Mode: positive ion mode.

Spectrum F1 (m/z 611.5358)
{"mz": [115.087,351.300,369.311,70.065,337.284,355.295,611.534,333.289,352.284,470.356,352.304,116.071,387.322,357.310,319.274,338.268,141.066,370.315], "intensity": [999,394,248,233,227,141,112,73,59,56,47,43,43,42,38,36,33,30], "ion": ["C5H11N2O+","C21H39N2O2+","C21H41N2O3+","C4H8N+","C20H37N2O2+","C20H39N2O3+","C36H71N2O5+ (precursor)","C21H37N2O+","C21H38NO3+","","","C5H10NO2+","C21H43N2O4+","C20H41N2O3+","","","",""]}
Annotation: Ion C36H71N2O5+, likely [M+H]+ of C36H70N2O5; structure open. Likely class: Carboxylic acids and derivatives. Estimated probability 0.96. tR 824 s.
Possible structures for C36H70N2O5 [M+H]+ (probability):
- CCCCCCCCCCCCCC(CC(=O)NC(CCCN)C(=O)O)OC(=O)CCCCCCCCCCCC(C)C (in silico), p=0.08
- CCCCCCCCCCCCCCC(=O)OC(CCCCCCCCCCCCC)CC(=O)NC(CCCN)C(=O)O (in silico), p=0.03
- CC(C)CCCCCCCCCCCC(=O)OC(CCCCCCCCCCC(C)C)CC(=O)NC(CCCN)C(=O)O (in silico), p=0.03
- other, p=0.86

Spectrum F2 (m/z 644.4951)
{"mz": [89.060,133.086,177.112,459.280,201.123,87.044,221.139,131.070], "intensity": [999,771,187,87,82,59,40,38], "ion": ["C4H9O2+","C6H13O3+","C8H17O4+","C20H43O11+","","C4H7O2+","C10H21O5+","C6H11O3+"]}
Annotation: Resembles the [M+NH4]+ spectrum of Polidocanol (CCCCCCCCCCCCOCCOCCOCCOCCOCCOCCOCCOCCOCCO, m/z 600.4681); the precursor differs by +C2H4O. So [M+NH4]+ of C32H66O11. The scaffold is a hypothesis. tR 838 s.

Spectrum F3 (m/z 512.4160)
{"mz": [89.060,133.086,327.201,177.112,283.175,359.195,471.309,239.148,221.138,328.204,130.086], "intensity": [999,877,478,172,77,75,74,71,47,38,31], "ion": ["C4H9O2+","C6H13O3+","C14H31O8+","C8H17O4+","C12H27O7+","","","C10H23O6+","C10H21O5+","",""]}
Annotation: Ion C26H58NO8+, likely [M+NH4]+ of C26H54O8; structure open. Likely class: Organooxygen compounds. Estimated probability 0.95. tR 845 s.
Possible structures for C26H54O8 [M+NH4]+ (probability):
- Dodecylheptaglycol, CCCCCCCCCCCCOCCOCCOCCOCCOCCOCCOCCO, p=0.30
- CCCCCCCCCCC(C)OCCOCCOCCOCCOCCOCCOCCO (in silico), p=0.05
- other, p=0.65

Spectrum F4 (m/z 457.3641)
{"mz": [84.081,201.123,219.134,233.150,102.091,457.364,165.102,119.118,154.086,183.113,100.039,439.352,275.110,202.127,425.337], "intensity": [999,916,723,314,146,83,81,77,77,67,64,52,46,40,39], "ion": ["C5H10N+","C9H17N2O3+","C9H19N2O4+","C10H21N2O4+","C5H12NO+","C25H49N2O5+ (precursor)","C9H13N2O+","C5H15N2O+","C8H12NO2+","C9H15N2O2+","C4H6NO2+","C25H47N2O4+ loss of H2O","","",""]}
Annotation: Ion C25H49N2O5+, likely [M+H]+ of C25H48N2O5; structure open. Estimated probability 0.86. tR 861 s.

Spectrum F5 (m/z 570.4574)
{"mz": [89.060,133.086,371.227,177.112,327.201,221.138,283.174,87.044], "intensity": [999,787,260,210,54,52,44,37], "ion": ["C4H9O2+","C6H13O3+","C16H35O9+","C8H17O4+","C14H31O8+","C10H21O5+","C12H27O7+",""]}
Annotation: Ion C29H64NO9+, likely [M+NH4]+ of C29H60O9; structure open. Likely class: Organooxygen compounds. Estimated probability 0.96. tR 893 s.
Possible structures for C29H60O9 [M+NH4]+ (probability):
- CCCCCCCCCCCC(C)OCCOCCOCCOCCOCCOCCOCCOCCO, p=0.26
- CCCCCCCCCCCCCOCCOCCOCCOCCOCCOCCOCCOCCO, p=0.14
- CCCCCCCCCCC(CC)OCCOCCOCCOCCOCCOCCOCCOCCO (in silico), p=0.04
- CCCCCCC(CCCCCC)OCCOCCOCCOCCOCCOCCOCCOCCO (in silico), p=0.03
- other, p=0.53

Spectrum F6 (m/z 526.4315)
{"mz": [89.060,133.086,327.201,177.112,239.149,283.175,87.044,328.204,221.139], "intensity": [999,921,446,209,74,57,42,42,37], "ion": ["","","C14H31O8+","","C10H23O6+","C12H27O7+","C4H7O2+","",""]}
Annotation: Ion C27H60NO8+, likely [M+NH4]+ of C27H56O8; structure open. Likely class: Organooxygen compounds. Estimated probability 0.99. tR 895 s.
Possible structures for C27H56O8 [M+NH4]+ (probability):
- CCCCCCCCCCCCCOCCOCCOCCOCCOCCOCCOCCO, p=0.19
- CCCCCCCCCCCC(C)OCCOCCOCCOCCOCCOCCOCCO (in silico), p=0.10
- other, p=0.71

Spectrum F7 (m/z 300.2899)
{"mz": [62.060,300.290,258.243,283.263,259.246,282.279,95.085,282.124], "intensity": [999,328,267,224,144,47,34,34], "ion": ["C2H8NO+","C18H38NO2+ (precursor)","C15H32NO2+ loss of C3H6","C18H35O2+ loss of NH3","","C18H36NO+ loss of H2O","",""]}
Annotation: NAE 16:0, C18H37NO2, [M+H]+; N-acylethanolamine by its class-specific fragments. tR 910 s.

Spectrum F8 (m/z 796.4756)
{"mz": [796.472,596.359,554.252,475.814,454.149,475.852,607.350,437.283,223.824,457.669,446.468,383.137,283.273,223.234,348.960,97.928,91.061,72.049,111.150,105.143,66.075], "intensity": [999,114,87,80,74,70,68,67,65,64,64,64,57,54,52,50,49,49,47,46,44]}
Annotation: No confident match or formula. tR 911 s.

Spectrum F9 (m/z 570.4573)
{"mz": [89.060,133.086,371.227,177.112,283.175,87.044,327.201,221.138], "intensity": [999,776,300,222,54,43,40,39], "ion": ["C4H9O2+","C6H13O3+","C16H35O9+","C8H17O4+","C12H27O7+","C4H7O2+","C14H31O8+",""]}
Annotation: Ion C29H64NO9+, likely [M+NH4]+ of C29H60O9; structure open. Likely class: Organooxygen compounds. Estimated probability 0.96. tR 914 s.
Possible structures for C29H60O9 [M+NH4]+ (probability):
- CCCCCCCCCCCC(C)OCCOCCOCCOCCOCCOCCOCCOCCO, p=0.26
- CCCCCCCCCCCCCOCCOCCOCCOCCOCCOCCOCCOCCO, p=0.14
- CCCCCCCCCCC(CC)OCCOCCOCCOCCOCCOCCOCCOCCO (in silico), p=0.04
- CCCCCCC(CCCCCC)OCCOCCOCCOCCOCCOCCOCCOCCO (in silico), p=0.03
- other, p=0.53

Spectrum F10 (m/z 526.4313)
{"mz": [89.060,133.086,327.201,177.112,283.175,239.149,221.138,328.204], "intensity": [999,915,543,212,73,70,46,34], "ion": ["","","C14H31O8+","","C12H27O7+","C10H23O6+","",""]}
Annotation: Ion C27H60NO8+, likely [M+NH4]+ of C27H56O8; structure open. Likely class: Organooxygen compounds. Estimated probability 0.99. tR 916 s.
Possible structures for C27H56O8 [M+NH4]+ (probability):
- CCCCCCCCCCCCCOCCOCCOCCOCCOCCOCCOCCO, p=0.19
- CCCCCCCCCCCC(C)OCCOCCOCCOCCOCCOCCOCCO (in silico), p=0.10
- other, p=0.71

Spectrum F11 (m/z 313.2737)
{"mz": [313.273,95.086,71.086,81.070,57.070,109.101,257.247,85.101,272.258,83.085,97.101,69.070,57.034,123.117,67.054,239.237,137.132,111.117,89.060,55.054,103.075,273.262], "intensity": [999,133,93,79,77,72,70,63,62,55,43,37,33,32,29,26,19,17,16,6,6,5], "ion": ["C19H37O3+ (precursor)","C7H11+","C5H11+","C6H9+","C4H9+","C8H13+","C16H33O2+ loss of C3H4O","C6H13+","","C6H11+","C7H13+","C5H9+","C3H5O+","C9H15+","C5H7+","C16H31O+ loss of C3H6O2","C10H17+","C8H15+","","C4H7+","C5H11O2+",""]}
Annotation: Ion formula C19H37O3+; adduct and structure open. Likely class: Glycerolipids. Estimated probability 1.00. tR 943 s.

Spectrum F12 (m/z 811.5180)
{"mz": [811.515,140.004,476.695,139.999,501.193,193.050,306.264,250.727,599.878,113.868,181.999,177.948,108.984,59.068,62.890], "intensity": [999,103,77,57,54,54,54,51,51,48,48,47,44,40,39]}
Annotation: Unassigned. tR 945 s.

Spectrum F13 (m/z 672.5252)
{"mz": [89.060,133.086,177.112,459.280,87.044], "intensity": [999,982,210,109,63], "ion": ["C4H9O2+","C6H13O3+","C8H17O4+","C20H43O11+","C4H7O2+"]}
Annotation: Ion C34H74NO11+, likely [M+NH4]+ of C34H70O11; structure open. Likely class: Organooxygen compounds. Estimated probability 0.92. tR 962 s.
Possible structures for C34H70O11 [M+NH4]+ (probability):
- CCCCCCCCCCCCCCOCCOCCOCCOCCOCCOCCOCCOCCOCCOCCO, p=0.28
- CCCCCCCCCCCCC(C)OCCOCCOCCOCCOCCOCCOCCOCCOCCOCCO (in silico), p=0.05
- other, p=0.67

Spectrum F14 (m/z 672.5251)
{"mz": [89.060,133.086,177.112,87.044,459.280,283.175], "intensity": [999,811,204,83,78,30], "ion": ["C4H9O2+","C6H13O3+","C8H17O4+","C4H7O2+","C20H43O11+",""]}
Annotation: Ion C34H74NO11+, likely [M+NH4]+ of C34H70O11; structure open. Estimated probability 0.91. tR 984 s.
Possible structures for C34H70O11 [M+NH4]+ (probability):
- CCCCCCCCCCCCCCOCCOCCOCCOCCOCCOCCOCCOCCOCCOCCO, p=0.28
- CCCCCCCCCCCCC(C)OCCOCCOCCOCCOCCOCCOCCOCCOCCOCCO (in silico), p=0.05
- other, p=0.67

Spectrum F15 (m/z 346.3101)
{"mz": [346.310,122.096,105.070,123.100,305.208], "intensity": [999,561,283,35,27], "ion": ["C23H40NO+ (precursor)","C8H12N+","C8H9+","",""]}
Annotation: Ion C23H40NO+, likely [M+H]+ of C23H39NO; structure open. Estimated probability 0.96. tR 1008 s.
Possible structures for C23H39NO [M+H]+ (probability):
- N-(2-phenylethyl)pentadecanamide, CCCCCCCCCCCCCCC(=O)NCCc1ccccc1, p=0.05
- other, p=0.95

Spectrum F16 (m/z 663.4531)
{"mz": [495.266,551.328,607.391,496.270,552.332,439.203,608.395], "intensity": [999,693,187,161,143,133,50], "ion": ["C30H40O4P+","C34H48O4P+","C38H56O4P+ loss of C4H8","","","C26H32O4P+",""]}
Annotation: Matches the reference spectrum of Tris(2,4-di-tert-butylphenyl)phosphate. Formula C42H63O4P, ion [M+H]+, structure c1(C(C)(C)C)cc(C(C)(C)C)ccc1OP(=O)(Oc1ccc(C(C)(C)C)cc1C(C)(C)C)Oc1ccc(C(C)(C)C)cc1C(C)(C)C. (Organic phosphoric acids and derivatives). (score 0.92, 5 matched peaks). tR 1029 s.

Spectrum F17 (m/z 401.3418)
{"mz": [401.341,95.086,383.330,247.169,221.154,287.273,289.216,235.169,109.101,81.070,275.200,360.325,219.211,365.320,123.117,207.138,147.117,361.231,115.075,161.132,233.226,121.101,181.122,259.241,69.070,193.122,83.085,261.184,233.153,175.148,193.195,205.195,167.106,107.085,159.117,97.101], "intensity": [999,107,99,99,83,79,72,71,70,66,66,65,64,64,63,61,60,51,51,50,48,47,47,47,45,44,44,42,42,40,38,36,36,35,34,33], "ion": ["C27H45O2+ (precursor)","C7H11+","C27H43O+ loss of H2O","C16H23O2+","C14H21O2+","C21H35+","C19H29O2+","C15H23O2+","C8H13+","C6H9+","C18H27O2+","","C16H27+","C27H41+ loss of 2 H2O","C9H15+","C13H19O2+","C11H15+","","C6H11O2+","C12H17+","C17H29+","C9H13+","C11H17O2+","C19H31+","C5H9+","C12H17O2+","C6H11+","C17H25O2+","C15H21O2+","C13H19+","C14H25+","C15H25+","C10H15O2+","C8H11+","C12H15+","C7H13+"]}
Annotation: The ion is best explained as C27H45O2+. tR 1158 s.

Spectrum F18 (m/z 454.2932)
{"mz": [313.273,413.266,314.277,201.123,62.060,155.010,282.280,301.141,414.269,371.164], "intensity": [999,304,105,100,85,56,56,45,40,37], "ion": ["C19H37O3+","C19H42O7P+ loss of C2H3N","","","C2H8NO+","C3H8O5P+","C18H36NO+","C11H26O7P+","",""]}
Annotation: Ion formula C21H45NO7P+; adduct and structure open. Estimated probability 0.99. tR 1174 s.

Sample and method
Organism or sample type: Micromonospora chokoriensis
MS platform: Q Exactive
Preparation in this study: Bligh and Dyer liquid-liquid extraction of agar-grown cultures; dried lower layer reconstituted in methanol; LC-MS/MS on Q Exactive.
Sample: method: Q Exactive; medium: A1 agar; extract: Bligh and Dyer extraction, lower layer, methanol reconstituted
Study: Micromonospora DesFerrioxamines
Repository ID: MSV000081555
